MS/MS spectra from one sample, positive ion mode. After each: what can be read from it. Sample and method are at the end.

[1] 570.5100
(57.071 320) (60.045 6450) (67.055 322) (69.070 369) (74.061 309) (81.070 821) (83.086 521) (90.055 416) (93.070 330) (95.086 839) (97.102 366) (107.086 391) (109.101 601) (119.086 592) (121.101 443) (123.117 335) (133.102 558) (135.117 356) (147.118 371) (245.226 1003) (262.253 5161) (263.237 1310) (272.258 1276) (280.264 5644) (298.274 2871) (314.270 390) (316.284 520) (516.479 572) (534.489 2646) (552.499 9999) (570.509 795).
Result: Composition C34H68NO5+; not identified further. RT 495 s.
Peak formulas, by exact mass: m/z 60.045 C2H6NO+; m/z 81.070 C6H9+; m/z 83.086 C6H11+; m/z 90.055 C3H8NO2+; m/z 95.086 C7H11+; m/z 109.101 C8H13+; m/z 119.086 C9H11+; m/z 121.101 C9H13+; m/z 133.102 C10H13+; m/z 245.226 C18H29+; m/z 262.253 C18H32N+; m/z 263.237 C18H31O+; m/z 272.258 C16H34NO2+; m/z 280.264 C18H34NO+; m/z 298.274 C18H36NO2+; m/z 316.284 C18H38NO3+; m/z 516.479 C34H62NO2+ (loss of 3 H2O); m/z 534.489 C34H64NO3+ (loss of 2 H2O); m/z 552.499 C34H66NO4+ (loss of H2O); m/z 570.509 precursor

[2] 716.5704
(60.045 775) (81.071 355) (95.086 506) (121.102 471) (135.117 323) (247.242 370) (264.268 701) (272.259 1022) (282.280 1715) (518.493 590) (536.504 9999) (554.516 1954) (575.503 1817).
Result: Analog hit: HexCer 34:0;O4 | [M+H]+ | delta -18.0106 | -H2O. Ion formula C40H78NO9+. The formula is firmer than the structure. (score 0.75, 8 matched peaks). RT 500 s.
Peak formulas, by exact mass: m/z 247.242 C18H31+; m/z 264.268 C18H34N+; m/z 272.259 C16H34NO2+; m/z 282.280 C18H36NO+; m/z 518.493 C34H64NO2+ (loss of C6H14O7); m/z 536.504 C34H66NO3+ (loss of C6H12O6)

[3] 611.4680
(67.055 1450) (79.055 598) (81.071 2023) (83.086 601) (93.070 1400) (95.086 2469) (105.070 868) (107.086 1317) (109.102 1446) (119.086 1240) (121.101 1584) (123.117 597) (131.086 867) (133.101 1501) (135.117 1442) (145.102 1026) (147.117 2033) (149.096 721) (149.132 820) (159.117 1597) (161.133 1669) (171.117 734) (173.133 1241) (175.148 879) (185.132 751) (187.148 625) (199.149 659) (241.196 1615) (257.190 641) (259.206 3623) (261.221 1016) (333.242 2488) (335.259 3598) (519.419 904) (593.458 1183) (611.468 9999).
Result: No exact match. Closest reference: DG 36:6 ([M+H]+ 613.4827), shifted by -2.0157 (-H2). Likely C39H62O5, observed as [M+H]+. Most simply two fewer hydrogens (one more ring or double bond), position undetermined. The link is tentative. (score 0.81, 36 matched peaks). RT 498 s.
Peak formulas, by exact mass: m/z 67.055 C5H7+; m/z 79.055 C6H7+; m/z 81.071 C6H9+; m/z 83.086 C6H11+; m/z 93.070 C7H9+; m/z 95.086 C7H11+; m/z 105.070 C8H9+; m/z 107.086 C8H11+; m/z 109.102 C8H13+; m/z 119.086 C9H11+; m/z 121.101 C9H13+; m/z 123.117 C9H15+; m/z 131.086 C10H11+; m/z 133.101 C10H13+; m/z 135.117 C10H15+; m/z 145.102 C11H13+; m/z 147.117 C11H15+; m/z 149.132 C11H17+; m/z 159.117 C12H15+; m/z 161.133 C12H17+; m/z 171.117 C13H15+; m/z 173.133 C13H17+; m/z 175.148 C13H19+; m/z 185.132 C14H17+; m/z 187.148 C14H19+; m/z 199.149 C15H19+; m/z 257.190 C18H25O+; m/z 259.206 C18H27O+; m/z 261.221 C18H29O+; m/z 333.242 C21H33O3+; m/z 335.259 C21H35O3+; m/z 611.468 precursor

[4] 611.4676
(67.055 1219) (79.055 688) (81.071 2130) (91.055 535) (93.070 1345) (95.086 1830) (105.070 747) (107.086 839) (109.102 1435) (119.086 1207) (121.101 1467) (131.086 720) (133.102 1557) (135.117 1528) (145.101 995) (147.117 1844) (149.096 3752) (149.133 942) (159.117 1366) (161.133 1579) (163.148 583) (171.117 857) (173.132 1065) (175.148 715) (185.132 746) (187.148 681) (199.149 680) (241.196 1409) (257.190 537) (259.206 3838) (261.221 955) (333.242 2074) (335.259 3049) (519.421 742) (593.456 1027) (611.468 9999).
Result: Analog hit: DG 36:6 | [M+H]+ | delta -2.0157 | -H2. That gives C39H62O5 ([M+H]+). Treat the relationship as a lead only. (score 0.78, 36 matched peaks). RT 503 s.
Peak formulas, by exact mass: m/z 67.055 C5H7+; m/z 79.055 C6H7+; m/z 81.071 C6H9+; m/z 91.055 C7H7+; m/z 93.070 C7H9+; m/z 95.086 C7H11+; m/z 105.070 C8H9+; m/z 107.086 C8H11+; m/z 109.102 C8H13+; m/z 119.086 C9H11+; m/z 121.101 C9H13+; m/z 131.086 C10H11+; m/z 133.102 C10H13+; m/z 135.117 C10H15+; m/z 145.101 C11H13+; m/z 147.117 C11H15+; m/z 149.133 C11H17+; m/z 159.117 C12H15+; m/z 161.133 C12H17+; m/z 163.148 C12H19+; m/z 171.117 C13H15+; m/z 173.132 C13H17+; m/z 175.148 C13H19+; m/z 185.132 C14H17+; m/z 187.148 C14H19+; m/z 199.149 C15H19+; m/z 257.190 C18H25O+; m/z 259.206 C18H27O+; m/z 261.221 C18H29O+; m/z 333.242 C21H33O3+; m/z 335.259 C21H35O3+; m/z 611.468 precursor

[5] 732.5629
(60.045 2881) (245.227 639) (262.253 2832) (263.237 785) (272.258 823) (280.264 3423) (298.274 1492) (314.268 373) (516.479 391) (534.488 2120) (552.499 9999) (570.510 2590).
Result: Ion C40H78NO10+, likely [M+H]+ of C40H77NO10; structure open. RT 496 s.
Peak formulas, by exact mass: m/z 60.045 C2H6NO+; m/z 245.227 C18H29+; m/z 262.253 C18H32N+; m/z 263.237 C18H31O+; m/z 272.258 C16H34NO2+; m/z 280.264 C18H34NO+; m/z 298.274 C18H36NO2+; m/z 534.488 C34H64NO3+ (loss of C6H14O7); m/z 552.499 C34H66NO4+ (loss of C6H12O6); m/z 570.510 C34H68NO5+ (loss of C6H10O5)

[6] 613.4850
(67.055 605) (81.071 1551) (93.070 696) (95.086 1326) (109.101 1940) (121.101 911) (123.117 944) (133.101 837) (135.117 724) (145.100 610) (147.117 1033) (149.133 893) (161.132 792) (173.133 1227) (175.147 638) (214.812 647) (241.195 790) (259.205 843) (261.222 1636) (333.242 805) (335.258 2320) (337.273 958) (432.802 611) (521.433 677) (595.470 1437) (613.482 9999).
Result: Ion C39H65O5+, likely [M+H]+ of C39H64O5; structure open. Likely class: Glycerolipids. RT 510 s.
Peak formulas, by exact mass: m/z 67.055 C5H7+; m/z 81.071 C6H9+; m/z 93.070 C7H9+; m/z 95.086 C7H11+; m/z 109.101 C8H13+; m/z 121.101 C9H13+; m/z 123.117 C9H15+; m/z 133.101 C10H13+; m/z 135.117 C10H15+; m/z 147.117 C11H15+; m/z 149.133 C11H17+; m/z 161.132 C12H17+; m/z 173.133 C13H17+; m/z 241.195 C18H25+; m/z 259.205 C18H27O+; m/z 261.222 C18H29O+; m/z 333.242 C21H33O3+; m/z 335.258 C21H35O3+; m/z 337.273 C21H37O3+; m/z 595.470 C39H63O4+ (loss of H2O); m/z 613.482 precursor

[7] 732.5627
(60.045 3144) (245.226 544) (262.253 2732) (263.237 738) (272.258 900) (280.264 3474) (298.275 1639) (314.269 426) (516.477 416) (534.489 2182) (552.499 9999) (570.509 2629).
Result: Ion C40H78NO10+, likely [M+H]+ of C40H77NO10; structure open. RT 495 s.
Peak formulas, by exact mass: m/z 60.045 C2H6NO+; m/z 245.226 C18H29+; m/z 262.253 C18H32N+; m/z 263.237 C18H31O+; m/z 272.258 C16H34NO2+; m/z 280.264 C18H34NO+; m/z 298.275 C18H36NO2+; m/z 314.269 C18H36NO3+; m/z 534.489 C34H64NO3+ (loss of C6H14O7); m/z 552.499 C34H66NO4+ (loss of C6H12O6); m/z 570.509 C34H68NO5+ (loss of C6H10O5)

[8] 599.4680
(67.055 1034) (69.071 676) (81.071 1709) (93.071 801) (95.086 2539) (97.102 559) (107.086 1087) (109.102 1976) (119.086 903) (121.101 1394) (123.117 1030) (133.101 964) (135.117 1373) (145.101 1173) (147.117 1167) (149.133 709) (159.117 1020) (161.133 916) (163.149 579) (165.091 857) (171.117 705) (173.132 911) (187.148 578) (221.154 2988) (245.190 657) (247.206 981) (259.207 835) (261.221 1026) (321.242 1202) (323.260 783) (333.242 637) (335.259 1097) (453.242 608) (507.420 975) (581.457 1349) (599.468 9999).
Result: Composition C38H63O5+; not identified further. RT 497 s.
Peak formulas, by exact mass: m/z 67.055 C5H7+; m/z 69.071 C5H9+; m/z 81.071 C6H9+; m/z 93.071 C7H9+; m/z 95.086 C7H11+; m/z 97.102 C7H13+; m/z 107.086 C8H11+; m/z 109.102 C8H13+; m/z 119.086 C9H11+; m/z 121.101 C9H13+; m/z 123.117 C9H15+; m/z 133.101 C10H13+; m/z 135.117 C10H15+; m/z 145.101 C11H13+; m/z 147.117 C11H15+; m/z 149.133 C11H17+; m/z 159.117 C12H15+; m/z 161.133 C12H17+; m/z 163.149 C12H19+; m/z 165.091 C10H13O2+; m/z 171.117 C13H15+; m/z 173.132 C13H17+; m/z 187.148 C14H19+; m/z 221.154 C14H21O2+; m/z 245.190 C17H25O+; m/z 247.206 C17H27O+; m/z 259.207 C18H27O+; m/z 261.221 C18H29O+; m/z 321.242 C20H33O3+; m/z 323.260 C20H35O3+; m/z 333.242 C21H33O3+; m/z 335.259 C21H35O3+; m/z 507.420 C35H55O2+ (loss of C3H8O3); m/z 581.457 C38H61O4+ (loss of H2O); m/z 599.468 precursor

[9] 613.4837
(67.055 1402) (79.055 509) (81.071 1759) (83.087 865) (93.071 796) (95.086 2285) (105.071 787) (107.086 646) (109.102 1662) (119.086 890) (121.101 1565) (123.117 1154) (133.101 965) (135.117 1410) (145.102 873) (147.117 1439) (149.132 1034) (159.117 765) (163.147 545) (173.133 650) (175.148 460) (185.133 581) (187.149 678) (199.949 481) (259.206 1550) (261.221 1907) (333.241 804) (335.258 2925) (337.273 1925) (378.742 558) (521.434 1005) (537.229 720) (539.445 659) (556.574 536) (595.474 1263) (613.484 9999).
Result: Ion C39H65O5+, likely [M+H]+ of C39H64O5; structure open. Likely class: Glycerolipids. RT 510 s.
Peak formulas, by exact mass: m/z 67.055 C5H7+; m/z 79.055 C6H7+; m/z 81.071 C6H9+; m/z 83.087 C6H11+; m/z 93.071 C7H9+; m/z 95.086 C7H11+; m/z 105.071 C8H9+; m/z 107.086 C8H11+; m/z 109.102 C8H13+; m/z 119.086 C9H11+; m/z 121.101 C9H13+; m/z 123.117 C9H15+; m/z 133.101 C10H13+; m/z 135.117 C10H15+; m/z 145.102 C11H13+; m/z 147.117 C11H15+; m/z 149.132 C11H17+; m/z 159.117 C12H15+; m/z 163.147 C12H19+; m/z 173.133 C13H17+; m/z 175.148 C13H19+; m/z 185.133 C14H17+; m/z 187.149 C14H19+; m/z 259.206 C18H27O+; m/z 261.221 C18H29O+; m/z 335.258 C21H35O3+; m/z 337.273 C21H37O3+; m/z 521.434 C36H57O2+ (loss of C3H8O3); m/z 539.445 C36H59O3+ (loss of C3H6O2); m/z 595.474 C39H63O4+ (loss of H2O); m/z 613.484 precursor

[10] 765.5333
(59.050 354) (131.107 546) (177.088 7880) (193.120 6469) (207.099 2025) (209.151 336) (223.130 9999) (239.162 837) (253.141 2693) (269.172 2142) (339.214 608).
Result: No confident match or formula. RT 493 s.

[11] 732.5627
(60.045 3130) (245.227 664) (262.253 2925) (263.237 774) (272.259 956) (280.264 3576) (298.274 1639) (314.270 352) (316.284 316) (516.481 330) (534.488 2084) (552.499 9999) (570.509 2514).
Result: Ion C40H78NO10+, likely [M+H]+ of C40H77NO10; structure open. RT 492 s.
Peak formulas, by exact mass: m/z 60.045 C2H6NO+; m/z 245.227 C18H29+; m/z 262.253 C18H32N+; m/z 263.237 C18H31O+; m/z 272.259 C16H34NO2+; m/z 280.264 C18H34NO+; m/z 298.274 C18H36NO2+; m/z 534.488 C34H64NO3+ (loss of C6H14O7); m/z 552.499 C34H66NO4+ (loss of C6H12O6); m/z 570.509 C34H68NO5+ (loss of C6H10O5)

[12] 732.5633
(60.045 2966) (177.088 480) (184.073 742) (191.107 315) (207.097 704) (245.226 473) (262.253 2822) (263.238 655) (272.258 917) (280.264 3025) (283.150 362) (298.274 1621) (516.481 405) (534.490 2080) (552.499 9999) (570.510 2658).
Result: Ion C40H78NO10+, likely [M+H]+ of C40H77NO10; structure open. RT 497 s.
Peak formulas, by exact mass: m/z 60.045 C2H6NO+; m/z 245.226 C18H29+; m/z 262.253 C18H32N+; m/z 263.238 C18H31O+; m/z 272.258 C16H34NO2+; m/z 280.264 C18H34NO+; m/z 298.274 C18H36NO2+; m/z 534.490 C34H64NO3+ (loss of C6H14O7); m/z 552.499 C34H66NO4+ (loss of C6H12O6); m/z 570.510 C34H68NO5+ (loss of C6H10O5)

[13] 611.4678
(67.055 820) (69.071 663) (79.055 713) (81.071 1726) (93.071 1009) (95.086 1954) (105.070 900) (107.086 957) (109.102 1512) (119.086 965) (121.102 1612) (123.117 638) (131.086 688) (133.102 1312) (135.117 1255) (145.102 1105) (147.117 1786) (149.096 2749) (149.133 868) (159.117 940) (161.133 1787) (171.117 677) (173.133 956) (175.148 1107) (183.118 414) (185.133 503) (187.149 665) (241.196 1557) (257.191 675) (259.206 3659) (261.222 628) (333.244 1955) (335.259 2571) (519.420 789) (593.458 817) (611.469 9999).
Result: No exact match. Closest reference: DG 36:6 ([M+H]+ 613.4827), shifted by -2.0157 (-H2). So [M+H]+ of C39H62O5. The link is tentative. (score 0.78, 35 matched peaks). RT 502 s.
Peak formulas, by exact mass: m/z 67.055 C5H7+; m/z 69.071 C5H9+; m/z 79.055 C6H7+; m/z 81.071 C6H9+; m/z 93.071 C7H9+; m/z 95.086 C7H11+; m/z 105.070 C8H9+; m/z 107.086 C8H11+; m/z 109.102 C8H13+; m/z 119.086 C9H11+; m/z 121.102 C9H13+; m/z 123.117 C9H15+; m/z 131.086 C10H11+; m/z 133.102 C10H13+; m/z 135.117 C10H15+; m/z 145.102 C11H13+; m/z 147.117 C11H15+; m/z 149.133 C11H17+; m/z 159.117 C12H15+; m/z 161.133 C12H17+; m/z 171.117 C13H15+; m/z 173.133 C13H17+; m/z 175.148 C13H19+; m/z 183.118 C14H15+; m/z 185.133 C14H17+; m/z 187.149 C14H19+; m/z 257.191 C18H25O+; m/z 259.206 C18H27O+; m/z 261.222 C18H29O+; m/z 333.244 C21H33O3+; m/z 335.259 C21H35O3+; m/z 611.469 precursor

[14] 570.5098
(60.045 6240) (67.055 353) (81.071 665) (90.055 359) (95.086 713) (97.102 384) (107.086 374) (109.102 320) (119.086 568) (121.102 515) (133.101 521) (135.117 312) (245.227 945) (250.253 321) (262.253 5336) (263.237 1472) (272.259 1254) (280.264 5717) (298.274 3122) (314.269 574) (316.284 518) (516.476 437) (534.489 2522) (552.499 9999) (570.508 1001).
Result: Composition C34H68NO5+; not identified further. RT 492 s.
Peak formulas, by exact mass: m/z 60.045 C2H6NO+; m/z 81.071 C6H9+; m/z 95.086 C7H11+; m/z 119.086 C9H11+; m/z 121.102 C9H13+; m/z 133.101 C10H13+; m/z 245.227 C18H29+; m/z 262.253 C18H32N+; m/z 263.237 C18H31O+; m/z 272.259 C16H34NO2+; m/z 280.264 C18H34NO+; m/z 298.274 C18H36NO2+; m/z 314.269 C18H36NO3+; m/z 316.284 C18H38NO3+; m/z 534.489 C34H64NO3+ (loss of 2 H2O); m/z 552.499 C34H66NO4+ (loss of H2O); m/z 570.508 precursor

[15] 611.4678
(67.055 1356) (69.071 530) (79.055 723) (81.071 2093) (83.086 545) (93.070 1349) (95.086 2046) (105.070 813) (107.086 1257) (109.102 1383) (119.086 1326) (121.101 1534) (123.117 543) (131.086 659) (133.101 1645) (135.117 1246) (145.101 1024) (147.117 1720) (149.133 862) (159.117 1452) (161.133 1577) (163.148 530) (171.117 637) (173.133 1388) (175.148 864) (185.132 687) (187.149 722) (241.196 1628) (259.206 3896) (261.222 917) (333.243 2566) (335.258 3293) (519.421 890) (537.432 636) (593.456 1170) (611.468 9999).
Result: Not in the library, but it fragments like DG 36:6 offset by -2.0157 = -H2. Formula C39H62O5, [M+H]+. Most simply two fewer hydrogens (one more ring or double bond), position undetermined. The scaffold is a hypothesis. RT 499 s.
Peak formulas, by exact mass: m/z 67.055 C5H7+; m/z 69.071 C5H9+; m/z 79.055 C6H7+; m/z 81.071 C6H9+; m/z 83.086 C6H11+; m/z 93.070 C7H9+; m/z 95.086 C7H11+; m/z 105.070 C8H9+; m/z 107.086 C8H11+; m/z 109.102 C8H13+; m/z 119.086 C9H11+; m/z 121.101 C9H13+; m/z 123.117 C9H15+; m/z 131.086 C10H11+; m/z 133.101 C10H13+; m/z 135.117 C10H15+; m/z 145.101 C11H13+; m/z 147.117 C11H15+; m/z 149.133 C11H17+; m/z 159.117 C12H15+; m/z 161.133 C12H17+; m/z 163.148 C12H19+; m/z 171.117 C13H15+; m/z 173.133 C13H17+; m/z 175.148 C13H19+; m/z 185.132 C14H17+; m/z 187.149 C14H19+; m/z 259.206 C18H27O+; m/z 261.222 C18H29O+; m/z 333.243 C21H33O3+; m/z 335.258 C21H35O3+; m/z 611.468 precursor

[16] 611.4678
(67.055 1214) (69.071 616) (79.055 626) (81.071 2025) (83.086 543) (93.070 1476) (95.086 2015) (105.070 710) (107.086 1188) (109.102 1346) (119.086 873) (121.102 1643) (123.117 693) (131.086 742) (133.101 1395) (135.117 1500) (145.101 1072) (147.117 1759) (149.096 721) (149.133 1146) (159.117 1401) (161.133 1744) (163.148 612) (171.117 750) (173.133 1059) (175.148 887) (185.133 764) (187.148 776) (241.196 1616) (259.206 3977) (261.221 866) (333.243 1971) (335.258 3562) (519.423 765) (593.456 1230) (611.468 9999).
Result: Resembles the [M+H]+ spectrum of DG 36:6 (m/z 613.4827); the precursor differs by -H2. Ion C39H63O5+, neutral C39H62O5. Reads as two fewer hydrogens (one more ring or double bond). The link is tentative. RT 500 s.
Peak formulas, by exact mass: m/z 67.055 C5H7+; m/z 69.071 C5H9+; m/z 79.055 C6H7+; m/z 81.071 C6H9+; m/z 83.086 C6H11+; m/z 93.070 C7H9+; m/z 95.086 C7H11+; m/z 105.070 C8H9+; m/z 107.086 C8H11+; m/z 109.102 C8H13+; m/z 119.086 C9H11+; m/z 121.102 C9H13+; m/z 123.117 C9H15+; m/z 131.086 C10H11+; m/z 133.101 C10H13+; m/z 135.117 C10H15+; m/z 145.101 C11H13+; m/z 147.117 C11H15+; m/z 149.133 C11H17+; m/z 159.117 C12H15+; m/z 161.133 C12H17+; m/z 163.148 C12H19+; m/z 171.117 C13H15+; m/z 173.133 C13H17+; m/z 175.148 C13H19+; m/z 185.133 C14H17+; m/z 187.148 C14H19+; m/z 259.206 C18H27O+; m/z 261.221 C18H29O+; m/z 333.243 C21H33O3+; m/z 335.258 C21H35O3+; m/z 611.468 precursor

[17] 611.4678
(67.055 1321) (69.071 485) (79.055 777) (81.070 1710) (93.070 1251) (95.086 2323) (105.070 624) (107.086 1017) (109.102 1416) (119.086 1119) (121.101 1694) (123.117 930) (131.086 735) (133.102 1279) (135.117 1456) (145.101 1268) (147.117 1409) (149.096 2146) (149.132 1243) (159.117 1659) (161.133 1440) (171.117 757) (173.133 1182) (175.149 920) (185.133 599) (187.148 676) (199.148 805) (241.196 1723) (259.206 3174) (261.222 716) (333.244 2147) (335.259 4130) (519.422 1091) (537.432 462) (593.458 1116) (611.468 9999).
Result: Level 3: related to DG 36:6, with -H2 (-2.0157 Da). Likely C39H62O5, observed as [M+H]+. Likely change: two fewer hydrogens (one more ring or double bond). The formula is firmer than the structure. RT 496 s.
Peak formulas, by exact mass: m/z 67.055 C5H7+; m/z 69.071 C5H9+; m/z 79.055 C6H7+; m/z 81.070 C6H9+; m/z 93.070 C7H9+; m/z 95.086 C7H11+; m/z 105.070 C8H9+; m/z 107.086 C8H11+; m/z 109.102 C8H13+; m/z 119.086 C9H11+; m/z 121.101 C9H13+; m/z 123.117 C9H15+; m/z 131.086 C10H11+; m/z 133.102 C10H13+; m/z 135.117 C10H15+; m/z 145.101 C11H13+; m/z 147.117 C11H15+; m/z 149.132 C11H17+; m/z 159.117 C12H15+; m/z 161.133 C12H17+; m/z 171.117 C13H15+; m/z 173.133 C13H17+; m/z 175.149 C13H19+; m/z 185.133 C14H17+; m/z 187.148 C14H19+; m/z 199.148 C15H19+; m/z 259.206 C18H27O+; m/z 261.222 C18H29O+; m/z 333.244 C21H33O3+; m/z 335.259 C21H35O3+; m/z 611.468 precursor

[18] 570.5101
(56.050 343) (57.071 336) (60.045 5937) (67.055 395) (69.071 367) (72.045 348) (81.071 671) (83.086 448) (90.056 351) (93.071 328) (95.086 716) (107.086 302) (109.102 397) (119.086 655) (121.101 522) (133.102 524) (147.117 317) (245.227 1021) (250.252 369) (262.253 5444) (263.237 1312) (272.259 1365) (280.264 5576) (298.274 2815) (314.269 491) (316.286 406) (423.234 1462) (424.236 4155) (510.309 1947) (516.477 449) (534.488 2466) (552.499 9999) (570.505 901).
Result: Composition C34H68NO5+; not identified further. RT 496 s.
Peak formulas, by exact mass: m/z 60.045 C2H6NO+; m/z 81.071 C6H9+; m/z 83.086 C6H11+; m/z 95.086 C7H11+; m/z 119.086 C9H11+; m/z 121.101 C9H13+; m/z 133.102 C10H13+; m/z 245.227 C18H29+; m/z 262.253 C18H32N+; m/z 263.237 C18H31O+; m/z 272.259 C16H34NO2+; m/z 280.264 C18H34NO+; m/z 298.274 C18H36NO2+; m/z 314.269 C18H36NO3+; m/z 316.286 C18H38NO3+; m/z 516.477 C34H62NO2+ (loss of 3 H2O); m/z 534.488 C34H64NO3+ (loss of 2 H2O); m/z 552.499 C34H66NO4+ (loss of H2O); m/z 570.505 precursor

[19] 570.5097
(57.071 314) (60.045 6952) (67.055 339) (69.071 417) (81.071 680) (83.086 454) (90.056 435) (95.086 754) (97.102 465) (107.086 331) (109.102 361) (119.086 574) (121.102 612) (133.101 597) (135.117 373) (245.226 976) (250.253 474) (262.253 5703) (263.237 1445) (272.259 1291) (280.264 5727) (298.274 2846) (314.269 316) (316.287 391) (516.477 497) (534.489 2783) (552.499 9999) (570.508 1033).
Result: Composition C34H68NO5+; not identified further. RT 493 s.
Peak formulas, by exact mass: m/z 60.045 C2H6NO+; m/z 69.071 C5H9+; m/z 81.071 C6H9+; m/z 83.086 C6H11+; m/z 90.056 C3H8NO2+; m/z 95.086 C7H11+; m/z 97.102 C7H13+; m/z 119.086 C9H11+; m/z 121.102 C9H13+; m/z 133.101 C10H13+; m/z 245.226 C18H29+; m/z 250.253 C17H32N+; m/z 262.253 C18H32N+; m/z 263.237 C18H31O+; m/z 272.259 C16H34NO2+; m/z 280.264 C18H34NO+; m/z 298.274 C18H36NO2+; m/z 516.477 C34H62NO2+ (loss of 3 H2O); m/z 534.489 C34H64NO3+ (loss of 2 H2O); m/z 552.499 C34H66NO4+ (loss of H2O); m/z 570.508 precursor

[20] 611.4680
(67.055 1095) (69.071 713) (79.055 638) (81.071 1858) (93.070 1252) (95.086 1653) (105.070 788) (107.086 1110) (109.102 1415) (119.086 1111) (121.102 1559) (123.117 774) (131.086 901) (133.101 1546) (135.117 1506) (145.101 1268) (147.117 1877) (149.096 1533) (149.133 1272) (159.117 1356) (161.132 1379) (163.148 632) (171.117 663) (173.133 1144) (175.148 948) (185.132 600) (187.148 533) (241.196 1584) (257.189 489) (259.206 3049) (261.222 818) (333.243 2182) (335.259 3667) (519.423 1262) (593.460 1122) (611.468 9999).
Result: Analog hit: DG 36:6 | [M+H]+ | delta -2.0157 | -H2. Likely C39H62O5, observed as [M+H]+. The link is tentative. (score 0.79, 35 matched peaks). RT 497 s.
Peak formulas, by exact mass: m/z 67.055 C5H7+; m/z 69.071 C5H9+; m/z 79.055 C6H7+; m/z 81.071 C6H9+; m/z 93.070 C7H9+; m/z 95.086 C7H11+; m/z 105.070 C8H9+; m/z 107.086 C8H11+; m/z 109.102 C8H13+; m/z 119.086 C9H11+; m/z 121.102 C9H13+; m/z 123.117 C9H15+; m/z 131.086 C10H11+; m/z 133.101 C10H13+; m/z 135.117 C10H15+; m/z 145.101 C11H13+; m/z 147.117 C11H15+; m/z 149.133 C11H17+; m/z 159.117 C12H15+; m/z 161.132 C12H17+; m/z 163.148 C12H19+; m/z 171.117 C13H15+; m/z 173.133 C13H17+; m/z 175.148 C13H19+; m/z 185.132 C14H17+; m/z 187.148 C14H19+; m/z 257.189 C18H25O+; m/z 259.206 C18H27O+; m/z 261.222 C18H29O+; m/z 333.243 C21H33O3+; m/z 335.259 C21H35O3+; m/z 611.468 precursor

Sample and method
Organism or sample type: Coreopsis lanceolata
Mass spectrometer: Orbitrap Fusion
Study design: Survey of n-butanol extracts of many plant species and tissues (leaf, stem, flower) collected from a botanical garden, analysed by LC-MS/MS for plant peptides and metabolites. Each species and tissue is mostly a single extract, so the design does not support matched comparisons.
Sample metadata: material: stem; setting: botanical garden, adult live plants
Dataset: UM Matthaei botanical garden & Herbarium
